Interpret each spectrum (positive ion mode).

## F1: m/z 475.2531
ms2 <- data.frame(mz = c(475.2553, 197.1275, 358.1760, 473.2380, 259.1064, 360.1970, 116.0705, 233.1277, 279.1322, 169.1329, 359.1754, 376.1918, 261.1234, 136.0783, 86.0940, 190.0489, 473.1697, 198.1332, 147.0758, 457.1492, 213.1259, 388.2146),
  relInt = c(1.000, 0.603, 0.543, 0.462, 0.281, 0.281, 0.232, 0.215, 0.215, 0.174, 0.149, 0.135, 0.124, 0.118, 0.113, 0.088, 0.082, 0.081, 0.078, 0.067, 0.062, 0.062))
C24H35N4O6+; most likely C24H34N4O6 as [M+H]+. No structure assigned. Estimated probability 0.94. Elutes at 142 s.
Chance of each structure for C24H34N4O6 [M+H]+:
- CC(C)C(N)C(=O)N1CCCC1C(=O)NC(Cc1ccc(O)cc1)C(=O)N1CCCC1C(=O)O (in silico) 8%
- CC(C)C(NC(=O)C1CCCN1C(=O)C(N)Cc1ccc(O)cc1)C(=O)N1CCCC1C(=O)O (in silico) 4%
- CC(C)C(NC(=O)C1CCCN1)C(=O)NC(Cc1ccc(O)cc1)C(=O)N1CCCC1C(=O)O (in silico) 3%
- other 85%
Assigned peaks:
- 116.0705: C5H10NO2+
- 147.0758: C5H11N2O3+
- 169.1329: C9H17N2O+
- 190.0489: C10H8NO3+
- 197.1275: C10H17N2O2+
- 213.1259: C15H17O+
- 233.1277: C13H17N2O2+
- 259.1064: C14H15N2O3+
- 261.1234: C14H17N2O3+
- 279.1322: C14H19N2O4+
- 358.1760: C19H24N3O4+
- 359.1754: C23H23N2O2+
- 360.1970: C15H28N4O6+•
- 475.2553: C24H35N4O6+ precursor

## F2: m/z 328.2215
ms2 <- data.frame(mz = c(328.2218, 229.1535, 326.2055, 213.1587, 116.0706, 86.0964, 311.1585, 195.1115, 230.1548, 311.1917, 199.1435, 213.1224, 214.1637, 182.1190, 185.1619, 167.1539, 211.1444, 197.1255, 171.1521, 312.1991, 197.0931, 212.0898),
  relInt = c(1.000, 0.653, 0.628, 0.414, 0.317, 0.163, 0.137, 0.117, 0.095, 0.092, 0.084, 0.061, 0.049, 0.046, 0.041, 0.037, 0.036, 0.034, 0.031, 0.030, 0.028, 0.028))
C16H30N3O4+; most likely C16H29N3O4 as [M+H]+. No structure assigned. Estimated probability 0.97. Elutes at 144 s.
Assigned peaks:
- 86.0964: C5H12N+
- 116.0706: C5H10NO2+
- 167.1539: C10H19N2+
- 195.1115: C10H15N2O2+
- 199.1435: C10H19N2O2+
- 211.1444: C11H19N2O2+
- 212.0898: C10H14NO4+
- 213.1224: C10H17N2O3+
- 213.1587: C11H21N2O2+
- 229.1535: C11H21N2O3+ (loss of C5H9NO)
- 328.2218: C16H30N3O4+ precursor

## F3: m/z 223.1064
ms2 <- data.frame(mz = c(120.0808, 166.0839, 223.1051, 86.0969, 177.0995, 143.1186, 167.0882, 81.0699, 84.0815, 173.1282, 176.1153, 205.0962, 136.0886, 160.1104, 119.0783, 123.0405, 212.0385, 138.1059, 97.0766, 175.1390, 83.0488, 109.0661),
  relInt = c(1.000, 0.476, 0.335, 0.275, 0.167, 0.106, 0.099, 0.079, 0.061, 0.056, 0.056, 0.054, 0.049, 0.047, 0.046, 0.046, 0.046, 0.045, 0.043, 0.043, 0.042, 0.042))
Glycyl-phenylalanine, NCC(=O)NC(Cc1ccccc1)C(=O)O or a close isomer (C11H14N2O3, [M+H]+). Estimated probability 0.91. Elutes at 103 s.
Chance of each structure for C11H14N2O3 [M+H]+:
- Glycyl-phenylalanine, NCC(=O)NC(Cc1ccccc1)C(=O)O 91%
- other 9%
Assigned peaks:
- 81.0699: C6H9+
- 83.0488: C5H7O+
- 84.0815: C5H10N+
- 86.0969: C5H12N+
- 97.0766: C5H9N2+
- 120.0808: C8H10N+
- 205.0962: C11H13N2O2+ (loss of H2O)
- 223.1051: C11H15N2O3+ precursor

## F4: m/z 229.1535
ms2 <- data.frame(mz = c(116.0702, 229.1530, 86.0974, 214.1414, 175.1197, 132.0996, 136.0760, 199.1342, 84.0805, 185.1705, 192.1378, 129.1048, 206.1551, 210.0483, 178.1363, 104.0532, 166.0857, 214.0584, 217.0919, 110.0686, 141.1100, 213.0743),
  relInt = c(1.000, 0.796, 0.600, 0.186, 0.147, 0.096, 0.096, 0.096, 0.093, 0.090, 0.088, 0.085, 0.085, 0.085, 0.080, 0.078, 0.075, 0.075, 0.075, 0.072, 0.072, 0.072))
C11H21N2O3+; most likely C11H20N2O3 as [M+H]+. No structure assigned. Likely class: Carboxylic acids and derivatives. Estimated probability 0.91. Elutes at 120 s.
Assigned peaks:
- 84.0805: C5H10N+
- 116.0702: C5H10NO2+
- 136.0760: C8H10NO+ (loss of C3H11NO2)
- 166.0857: C9H12NO2+ (loss of C2H9NO)
- 229.1530: C11H21N2O3+ precursor

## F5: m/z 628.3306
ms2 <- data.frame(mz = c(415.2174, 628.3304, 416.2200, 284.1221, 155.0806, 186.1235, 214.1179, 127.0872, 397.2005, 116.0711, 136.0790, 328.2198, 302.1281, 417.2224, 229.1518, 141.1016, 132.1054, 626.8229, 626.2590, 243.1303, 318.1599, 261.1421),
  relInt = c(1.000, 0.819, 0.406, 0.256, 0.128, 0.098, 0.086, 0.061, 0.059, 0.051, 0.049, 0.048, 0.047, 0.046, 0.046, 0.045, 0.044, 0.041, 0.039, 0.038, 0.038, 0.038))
C27H46N7O10+; most likely C27H45N7O10 as [M+H]+. No structure assigned. Estimated probability 0.95. Elutes at 143 s.
Chance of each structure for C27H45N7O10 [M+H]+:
- CCC(C)C(NC(=O)C(CCC(=O)O)NC(=O)CNC(=O)C1CCCN1C(=O)C(NC(=O)C(N)CC(N)=O)C(C)C)C(=O)O (in silico) 8%
- CC(C)CC(NC(=O)C(CCC(=O)O)NC(=O)CNC(=O)C1CCCN1C(=O)C(NC(=O)C(N)CC(N)=O)C(C)C)C(=O)O (in silico) 3%
- other 89%
Assigned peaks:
- 116.0711: C5H10NO2+
- 127.0872: C6H11N2O+
- 141.1016: C7H13N2O+
- 155.0806: C7H11N2O2+
- 186.1235: C8H16N3O2+
- 214.1179: C9H16N3O3+
- 284.1221: C12H18N3O5+
- 415.2174: C18H31N4O7+
- 628.3304: C27H46N7O10+ precursor

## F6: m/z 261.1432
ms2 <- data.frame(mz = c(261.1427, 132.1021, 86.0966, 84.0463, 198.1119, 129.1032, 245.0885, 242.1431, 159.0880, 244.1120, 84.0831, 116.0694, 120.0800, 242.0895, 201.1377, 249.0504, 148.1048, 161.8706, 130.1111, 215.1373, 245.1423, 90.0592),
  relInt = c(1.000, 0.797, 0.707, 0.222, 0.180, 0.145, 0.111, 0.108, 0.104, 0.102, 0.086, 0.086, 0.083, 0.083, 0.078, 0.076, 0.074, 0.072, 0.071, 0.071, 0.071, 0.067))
C11H21N2O5+; most likely C11H20N2O5 as [M+H]+. No structure assigned. Estimated probability 0.98. Elutes at 109 s.
Chance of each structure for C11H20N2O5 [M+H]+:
- gamma-Glutamylleucine, CC(C)CC(NC(=O)CCC(N)C(=O)O)C(=O)O 40%
- gamma-Glu-Ile, CCC(C)C(NC(=O)CCC(N)C(=O)O)C(=O)O 28%
- Glu-Leu, CC(C)CC(NC(=O)C(N)CCC(=O)O)C(=O)O 3%
- 2-[[(4S)-4-amino-4-carboxybutanoyl]amino]hexanoic acid, CCCCC(NC(=O)CCC(N)C(=O)O)C(=O)O 3%
- other 26%
Assigned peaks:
- 86.0966: C5H12N+
- 116.0694: C5H10NO2+
- 120.0800: C8H10N+
- 132.1021: C6H14NO2+
- 198.1119: C10H16NO3+ (loss of CH5NO2)
- 215.1373: C10H19N2O3+ (loss of CH2O2)
- 261.1427: C11H21N2O5+ precursor

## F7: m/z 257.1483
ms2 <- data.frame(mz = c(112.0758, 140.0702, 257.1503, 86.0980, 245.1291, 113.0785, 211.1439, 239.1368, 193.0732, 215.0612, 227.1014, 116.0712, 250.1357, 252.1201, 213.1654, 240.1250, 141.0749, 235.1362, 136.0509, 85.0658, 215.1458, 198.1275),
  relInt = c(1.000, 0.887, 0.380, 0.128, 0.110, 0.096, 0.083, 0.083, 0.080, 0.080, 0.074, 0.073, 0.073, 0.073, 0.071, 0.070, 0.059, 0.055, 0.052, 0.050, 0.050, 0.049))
The ion is C12H21N2O4+. Estimated probability 0.96. Elutes at 127 s.
Assigned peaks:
- 112.0758: C6H10NO+
- 116.0712: C5H10NO2+
- 140.0702: C7H10NO2+
- 211.1439: C11H19N2O2+ (loss of CH2O2)
- 227.1014: C10H15N2O4+ (loss of C2H6)
- 239.1368: C12H19N2O3+ (loss of H2O)
- 257.1503: C12H21N2O4+ precursor

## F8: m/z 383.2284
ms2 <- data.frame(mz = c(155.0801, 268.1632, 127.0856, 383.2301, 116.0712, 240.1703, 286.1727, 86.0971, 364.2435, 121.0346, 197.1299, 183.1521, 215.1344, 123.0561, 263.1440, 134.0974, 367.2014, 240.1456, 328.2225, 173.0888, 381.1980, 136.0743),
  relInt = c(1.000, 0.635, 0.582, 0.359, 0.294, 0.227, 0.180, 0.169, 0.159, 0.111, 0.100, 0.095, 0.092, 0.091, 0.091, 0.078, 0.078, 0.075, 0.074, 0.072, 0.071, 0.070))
C18H31N4O5+; most likely C18H30N4O5 as [M+H]+. No structure assigned. Likely class: Polypeptides. Estimated probability 0.98. Elutes at 153 s.
Chance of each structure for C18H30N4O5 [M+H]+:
- CCC(C)C(NC(=O)C1CCCN1C(=O)CN)C(=O)N1CCCC1C(=O)O 13%
- CC(C)CC(NC(=O)C1CCCN1C(=O)CN)C(=O)N1CCCC1C(=O)O (in silico) 5%
- other 82%
Assigned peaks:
- 86.0971: C5H12N+
- 116.0712: C5H10NO2+
- 127.0856: C6H11N2O+
- 136.0743: C8H10NO+
- 155.0801: C7H11N2O2+
- 240.1703: C12H22N3O2+
- 268.1632: C13H22N3O3+
- 328.2225: C16H30N3O4+ (loss of C2HNO)
- 383.2301: C18H31N4O5+ precursor

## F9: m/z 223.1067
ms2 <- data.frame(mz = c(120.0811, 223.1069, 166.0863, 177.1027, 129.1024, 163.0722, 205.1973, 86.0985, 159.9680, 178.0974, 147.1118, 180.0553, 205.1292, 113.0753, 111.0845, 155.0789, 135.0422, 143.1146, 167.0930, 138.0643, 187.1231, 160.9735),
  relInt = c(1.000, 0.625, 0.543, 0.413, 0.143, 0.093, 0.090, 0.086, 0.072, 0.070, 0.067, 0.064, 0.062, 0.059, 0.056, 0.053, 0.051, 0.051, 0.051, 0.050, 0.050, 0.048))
Glycyl-phenylalanine, NCC(=O)NC(Cc1ccccc1)C(=O)O or a close isomer (C11H14N2O3, [M+H]+). Likely class: Carboxylic acids and derivatives. Estimated probability 0.90. Elutes at 105 s.
Chance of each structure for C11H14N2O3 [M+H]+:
- Glycyl-phenylalanine, NCC(=O)NC(Cc1ccccc1)C(=O)O 90%
- other 10%
Assigned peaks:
- 120.0811: C8H10N+
- 166.0863: C9H12NO2+ (loss of C2H3NO)
- 177.1027: C10H13N2O+ (loss of CH2O2)
- 223.1069: C11H15N2O3+ precursor

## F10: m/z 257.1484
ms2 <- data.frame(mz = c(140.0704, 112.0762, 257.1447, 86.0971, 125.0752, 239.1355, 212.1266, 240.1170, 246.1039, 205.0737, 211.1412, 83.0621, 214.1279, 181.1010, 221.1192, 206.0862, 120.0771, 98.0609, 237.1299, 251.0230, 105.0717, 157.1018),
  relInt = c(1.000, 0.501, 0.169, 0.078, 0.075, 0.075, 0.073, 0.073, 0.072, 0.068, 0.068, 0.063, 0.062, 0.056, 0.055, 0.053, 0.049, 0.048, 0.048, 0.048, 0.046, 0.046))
The ion is C12H21N2O4+. Estimated probability 0.97. Elutes at 126 s.
Assigned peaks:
- 86.0971: C5H12N+
- 112.0762: C6H10NO+
- 140.0704: C7H10NO2+
- 212.1266: C11H18NO3+ (loss of CH3NO)

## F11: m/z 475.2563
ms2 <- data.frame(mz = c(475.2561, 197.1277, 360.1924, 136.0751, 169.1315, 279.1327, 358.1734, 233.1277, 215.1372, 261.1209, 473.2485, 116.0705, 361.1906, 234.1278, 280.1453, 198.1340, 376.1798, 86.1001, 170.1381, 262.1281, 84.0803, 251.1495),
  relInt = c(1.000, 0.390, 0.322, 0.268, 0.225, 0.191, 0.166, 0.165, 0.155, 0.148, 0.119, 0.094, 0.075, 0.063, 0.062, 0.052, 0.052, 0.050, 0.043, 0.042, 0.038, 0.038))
C24H35N4O6+; most likely C24H34N4O6 as [M+H]+. No structure assigned. Estimated probability 0.94. Elutes at 139 s.
Chance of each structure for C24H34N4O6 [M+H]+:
- CC(C)C(N)C(=O)N1CCCC1C(=O)NC(Cc1ccc(O)cc1)C(=O)N1CCCC1C(=O)O (in silico) 12%
- other 88%
Assigned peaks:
- 84.0803: C5H10N+
- 116.0705: C5H10NO2+
- 136.0751: C8H10NO+
- 197.1277: C10H17N2O2+
- 215.1372: C10H19N2O3+
- 233.1277: C13H17N2O2+
- 234.1278: C17H16N+
- 261.1209: C14H17N2O3+
- 262.1281: C11H20NO6+
- 279.1327: C14H19N2O4+
- 358.1734: C19H24N3O4+
- 361.1906: C23H25N2O2+
- 475.2561: C24H35N4O6+ precursor

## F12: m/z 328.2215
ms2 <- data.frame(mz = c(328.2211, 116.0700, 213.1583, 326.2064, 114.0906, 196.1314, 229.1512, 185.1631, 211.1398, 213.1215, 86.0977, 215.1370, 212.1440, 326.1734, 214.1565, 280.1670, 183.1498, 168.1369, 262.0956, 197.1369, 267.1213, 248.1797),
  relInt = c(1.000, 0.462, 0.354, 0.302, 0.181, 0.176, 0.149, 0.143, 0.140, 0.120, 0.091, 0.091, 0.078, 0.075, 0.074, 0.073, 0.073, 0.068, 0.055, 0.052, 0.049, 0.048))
C16H30N3O4+; most likely C16H29N3O4 as [M+H]+. No structure assigned. Estimated probability 0.95. Elutes at 123 s.
Chance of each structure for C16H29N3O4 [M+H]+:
- Leu-Val-Pro, CC(C)CC(N)C(=O)NC(C(=O)N1CCCC1C(=O)O)C(C)C 6%
- Ile-Val-Pro, CCC(C)C(N)C(=O)NC(C(=O)N1CCCC1C(=O)O)C(C)C 6%
- other 88%
Assigned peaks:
- 114.0906: C6H12NO+
- 116.0700: C5H10NO2+
- 168.1369: C10H18NO+
- 183.1498: C10H19N2O+
- 185.1631: C10H21N2O+
- 196.1314: C11H18NO2+
- 212.1440: C15H18N+
- 213.1215: C10H17N2O3+
- 213.1583: C11H21N2O2+
- 215.1370: C10H19N2O3+
- 328.2211: C16H30N3O4+ precursor

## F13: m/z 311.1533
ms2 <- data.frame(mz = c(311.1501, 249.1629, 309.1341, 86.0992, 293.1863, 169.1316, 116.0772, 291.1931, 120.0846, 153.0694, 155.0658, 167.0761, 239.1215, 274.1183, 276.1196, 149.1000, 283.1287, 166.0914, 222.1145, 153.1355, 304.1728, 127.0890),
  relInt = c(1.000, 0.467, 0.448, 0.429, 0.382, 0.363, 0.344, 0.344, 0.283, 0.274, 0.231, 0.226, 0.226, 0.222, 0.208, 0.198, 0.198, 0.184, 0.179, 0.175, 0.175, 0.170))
Not annotated. Elutes at 159 s.

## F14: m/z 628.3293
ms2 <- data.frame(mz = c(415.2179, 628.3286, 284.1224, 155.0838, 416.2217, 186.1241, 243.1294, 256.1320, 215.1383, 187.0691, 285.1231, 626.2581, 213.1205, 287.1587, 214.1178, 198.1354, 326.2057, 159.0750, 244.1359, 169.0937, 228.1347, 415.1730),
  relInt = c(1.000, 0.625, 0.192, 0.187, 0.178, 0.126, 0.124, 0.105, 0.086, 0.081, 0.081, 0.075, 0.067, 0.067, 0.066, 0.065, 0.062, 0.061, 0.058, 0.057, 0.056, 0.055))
C27H46N7O10+; most likely C27H45N7O10 as [M+H]+. No structure assigned. Estimated probability 0.93. Elutes at 144 s.
Chance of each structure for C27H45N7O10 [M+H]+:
- CCC(C)C(NC(=O)C(CCC(=O)O)NC(=O)CNC(=O)C1CCCN1C(=O)C(NC(=O)C(N)CC(N)=O)C(C)C)C(=O)O (in silico) 8%
- CC(C)CC(NC(=O)C(CCC(=O)O)NC(=O)CNC(=O)C1CCCN1C(=O)C(NC(=O)C(N)CC(N)=O)C(C)C)C(=O)O (in silico) 3%
- other 89%
Assigned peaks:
- 159.0750: C6H11N2O3+
- 186.1241: C8H16N3O2+
- 214.1178: C9H16N3O3+
- 215.1383: C10H19N2O3+
- 243.1294: C6H19N4O6+
- 256.1320: C16H18NO2+
- 284.1224: C12H18N3O5+
- 415.2179: C18H31N4O7+
- 628.3286: C27H46N7O10+ precursor

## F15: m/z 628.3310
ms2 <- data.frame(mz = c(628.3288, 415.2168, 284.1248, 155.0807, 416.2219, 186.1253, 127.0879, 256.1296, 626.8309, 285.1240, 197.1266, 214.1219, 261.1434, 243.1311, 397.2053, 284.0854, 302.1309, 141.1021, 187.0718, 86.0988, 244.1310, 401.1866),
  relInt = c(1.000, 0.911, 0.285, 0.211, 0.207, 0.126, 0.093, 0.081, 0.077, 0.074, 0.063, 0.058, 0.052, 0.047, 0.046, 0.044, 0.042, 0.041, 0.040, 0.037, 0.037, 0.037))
C27H46N7O10+; most likely C27H45N7O10 as [M+H]+. No structure assigned. Estimated probability 0.96. Elutes at 142 s.
Chance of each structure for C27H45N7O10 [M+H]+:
- CCC(C)C(NC(=O)C(CCC(=O)O)NC(=O)CNC(=O)C1CCCN1C(=O)C(NC(=O)C(N)CC(N)=O)C(C)C)C(=O)O (in silico) 8%
- CC(C)CC(NC(=O)C(CCC(=O)O)NC(=O)CNC(=O)C1CCCN1C(=O)C(NC(=O)C(N)CC(N)=O)C(C)C)C(=O)O (in silico) 3%
- other 89%
Assigned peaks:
- 141.1021: C7H13N2O+
- 155.0807: C7H11N2O2+
- 214.1219: C14H16NO+
- 285.1240: C16H17N2O3+
- 401.1866: C13H29N4O10+
- 415.2168: C18H31N4O7+
- 628.3288: C27H46N7O10+ precursor

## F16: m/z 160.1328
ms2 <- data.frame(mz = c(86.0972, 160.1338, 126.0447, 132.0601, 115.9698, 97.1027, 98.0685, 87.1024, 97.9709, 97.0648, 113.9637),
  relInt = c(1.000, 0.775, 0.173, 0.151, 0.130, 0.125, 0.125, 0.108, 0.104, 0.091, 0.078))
The ion is C8H18NO2+. Likely class: Carboxylic acids and derivatives. Estimated probability 1.00. Elutes at 131 s.
Assigned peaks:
- 86.0972: C5H12N+ (loss of C3H6O2)
- 97.0648: C6H9O+ (loss of C2H9NO)
- 160.1338: C8H18NO2+ precursor

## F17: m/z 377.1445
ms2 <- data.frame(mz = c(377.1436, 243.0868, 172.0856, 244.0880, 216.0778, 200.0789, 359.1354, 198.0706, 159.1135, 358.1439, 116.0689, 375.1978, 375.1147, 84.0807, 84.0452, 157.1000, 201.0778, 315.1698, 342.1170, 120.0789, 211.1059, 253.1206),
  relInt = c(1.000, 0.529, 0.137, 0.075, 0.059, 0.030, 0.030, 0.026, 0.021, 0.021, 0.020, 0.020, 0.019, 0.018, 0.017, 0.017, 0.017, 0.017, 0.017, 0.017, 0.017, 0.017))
C17H20N4O6, seen as [M+H]+; assigned to Riboflavin, Cc1cc2nc3c(=O)[nH]c(=O)nc-3n(CC(O)C(O)C(O)CO)c2cc1C. Likely class: Pteridines and derivatives. Estimated probability 0.90. Elutes at 136 s.
Chance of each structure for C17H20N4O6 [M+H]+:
- Riboflavin, Cc1cc2nc3c(=O)[nH]c(=O)nc-3n(CC(O)C(O)C(O)CO)c2cc1C 90%
- other 10%
Assigned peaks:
- 172.0856: C10H10N3+
- 198.0706: C4H12N3O6+
- 216.0778: C13H12O3+•
- 359.1354: C17H19N4O5+ (loss of H2O)
- 377.1436: C17H21N4O6+ precursor

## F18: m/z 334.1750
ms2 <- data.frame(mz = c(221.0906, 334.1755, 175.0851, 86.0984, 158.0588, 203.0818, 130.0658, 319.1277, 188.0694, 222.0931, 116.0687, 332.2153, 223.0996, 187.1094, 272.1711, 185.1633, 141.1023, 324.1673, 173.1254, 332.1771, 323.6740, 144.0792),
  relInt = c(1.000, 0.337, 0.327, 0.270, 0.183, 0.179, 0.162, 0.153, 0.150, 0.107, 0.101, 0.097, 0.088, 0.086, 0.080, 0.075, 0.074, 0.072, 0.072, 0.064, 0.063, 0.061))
C17H24N3O4+; most likely C17H23N3O4 as [M+H]+. No structure assigned. Likely class: Carboxylic acids and derivatives. Estimated probability 0.93. Elutes at 107 s.
Assigned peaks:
- 130.0658: C9H8N+
- 141.1023: C7H13N2O+
- 144.0792: C10H10N+
- 158.0588: C10H8NO+
- 175.0851: C10H11N2O+
- 188.0694: C11H10NO2+
- 203.0818: C11H11N2O2+
- 221.0906: C11H13N2O3+
- 334.1755: C17H24N3O4+ precursor

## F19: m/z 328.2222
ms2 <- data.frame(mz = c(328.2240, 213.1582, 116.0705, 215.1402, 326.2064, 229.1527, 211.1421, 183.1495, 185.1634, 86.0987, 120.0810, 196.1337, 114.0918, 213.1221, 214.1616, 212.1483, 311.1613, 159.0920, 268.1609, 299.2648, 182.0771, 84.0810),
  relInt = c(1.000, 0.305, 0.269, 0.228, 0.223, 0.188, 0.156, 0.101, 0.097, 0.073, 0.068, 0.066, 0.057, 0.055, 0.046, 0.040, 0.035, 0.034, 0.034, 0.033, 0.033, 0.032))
C16H30N3O4+; most likely C16H29N3O4 as [M+H]+. No structure assigned. Estimated probability 0.95. Elutes at 125 s.
Chance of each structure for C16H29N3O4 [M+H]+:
- Leu-Val-Pro, CC(C)CC(N)C(=O)NC(C(=O)N1CCCC1C(=O)O)C(C)C 6%
- Ile-Val-Pro, CCC(C)C(N)C(=O)NC(C(=O)N1CCCC1C(=O)O)C(C)C 6%
- other 88%
Assigned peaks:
- 84.0810: C5H10N+
- 114.0918: C6H12NO+
- 116.0705: C5H10NO2+
- 120.0810: C8H10N+
- 159.0920: C10H11N2+
- 183.1495: C10H19N2O+
- 185.1634: C10H21N2O+
- 196.1337: C11H18NO2+
- 211.1421: C11H19N2O2+
- 213.1221: C10H17N2O3+
- 213.1582: C11H21N2O2+
- 215.1402: C13H17N3+•
- 229.1527: C11H21N2O3+ (loss of C5H9NO)
- 328.2240: C16H30N3O4+ precursor

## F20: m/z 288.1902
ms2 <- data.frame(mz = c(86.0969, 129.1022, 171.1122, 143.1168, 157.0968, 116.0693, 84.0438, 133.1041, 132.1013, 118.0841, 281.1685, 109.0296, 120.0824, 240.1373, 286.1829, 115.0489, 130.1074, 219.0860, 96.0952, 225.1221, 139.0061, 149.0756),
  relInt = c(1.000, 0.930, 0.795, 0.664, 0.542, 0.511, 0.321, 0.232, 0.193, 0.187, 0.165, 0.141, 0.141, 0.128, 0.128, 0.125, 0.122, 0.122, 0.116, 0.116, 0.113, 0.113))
C13H26N3O4+; most likely C13H25N3O4 as [M+H]+. No structure assigned. Estimated probability 0.91. Elutes at 125 s.
Chance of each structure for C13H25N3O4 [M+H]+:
- Gly-Val-Leu, CC(C)CC(NC(=O)C(NC(=O)CN)C(C)C)C(=O)O 16%
- Gly-Leu-Val, CC(C)CC(NC(=O)CN)C(=O)NC(C(=O)O)C(C)C 11%
- Gly-Val-Ile, CCC(C)C(NC(=O)C(NC(=O)CN)C(C)C)C(=O)O 9%
- Gly-Ile-Val, CCC(C)C(NC(=O)CN)C(=O)NC(C(=O)O)C(C)C 7%
- other 57%
Assigned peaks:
- 84.0438: C4H6NO+
- 86.0969: C5H12N+
- 115.0489: C4H7N2O2+
- 116.0693: C5H10NO2+
- 129.1022: C6H13N2O+
- 132.1013: C6H14NO2+
- 143.1168: C7H15N2O+
- 157.0968: C7H13N2O2+
- 171.1122: C8H15N2O2+
- 225.1221: C11H17N2O3+ (loss of C2H9NO)

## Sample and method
Sample origin: Mus musculus
MS platform: maXis
Preparation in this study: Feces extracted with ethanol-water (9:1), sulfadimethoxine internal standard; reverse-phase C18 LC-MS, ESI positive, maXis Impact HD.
Run details: material: feces; antibiotics: none; genotype: Iga knockout; health: FVB, NASH driven HCC, no IgA; strain: FVB; treatment: high-fat diet; extract: ethanol-water (9:1); time: 5 months; method: reverse phase C18, ESI positive, maXis Impact HD
Data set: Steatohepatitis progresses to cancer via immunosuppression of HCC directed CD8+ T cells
